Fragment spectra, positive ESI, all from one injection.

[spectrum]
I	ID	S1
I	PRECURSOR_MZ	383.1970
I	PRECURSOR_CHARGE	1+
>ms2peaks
115.054,69 (C9H7+)
117.064,60 (C4H9N2O2+)
118.066,37 (C8H8N+)
128.057,36
130.065,88 (C9H8N+)
143.073,54
144.081,100 (C10H10N+)
167.073,86
168.080,59 (C12H10N+)
180.081,100 (C13H10N+)
181.087,42
192.081,33 (C14H10N+)
193.088,48
194.096,60 (C14H12N+)
204.081,55 (C15H10N+)
206.097,28 (C15H12N+)
217.088,34
218.096,40 (C16H12N+)
-> C22H26N2O4, seen as [M+H]+. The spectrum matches Holstiine, CC=C1CN(C)CCC23C(=O)CC1C1COC(=O)C(O)N(c4ccccc42)C13 (MSI level 2).

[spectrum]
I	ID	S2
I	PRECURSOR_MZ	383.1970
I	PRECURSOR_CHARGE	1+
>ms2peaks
109.066,28 (C7H9O+)
110.070,4
144.081,11 (C10H10N+)
145.085,2
156.081,2 (C11H10N+)
160.078,2
172.076,3 (C11H10NO+)
196.092,2
200.070,6 (C12H10NO2+)
208.111,3 (C15H14N+)
210.124,2
219.104,2
234.128,4 (C17H16N+)
248.142,2 (C18H18N+)
252.139,5 (C17H18NO+)
355.202,3 (C21H27N2O3+ (CO lost))
365.188,2 (C22H25N2O3+ (H2O lost))
383.197,100 (precursor)
-> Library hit: Holstiine; C22H26N2O4; [M+H]+; CC=C1CN(C)CCC23C(=O)CC1C1COC(=O)C(O)N(c4ccccc42)C13.

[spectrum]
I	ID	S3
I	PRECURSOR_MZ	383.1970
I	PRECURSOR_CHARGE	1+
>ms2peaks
109.066,66 (C7H9O+)
117.067,14 (C4H9N2O2+)
118.066,16 (C8H8N+)
130.066,30 (C9H8N+)
144.081,100 (C10H10N+)
145.084,19
167.073,14
168.081,24 (C12H10N+)
180.081,33 (C13H10N+)
181.087,17 (C10H13O3+)
182.095,16 (C13H12N+)
194.096,25 (C14H12N+)
195.103,14 (C11H15O3+)
196.088,18
206.097,14 (C15H12N+)
208.111,26 (C15H14N+)
218.096,18 (C16H12N+)
219.103,19 (C13H15O3+)
-> [M+H]+, C22H26N2O4, CC=C1CN(C)CCC23C(=O)CC1C1COC(=O)C(O)N(c4ccccc42)C13, Holstiine [level 2].

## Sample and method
Run details: run type: standard; method: LC-ESI-QTOF positive mode, C18, MS/MS 30/50/70 eV; material: pure compound standard: Holstiine; extract: methanol
Project: MetaboLights MTBLS142 - GNPS Collected tandem mass spectrometry data on monoterpene indole alkaloids from natural product chemistry research
Repository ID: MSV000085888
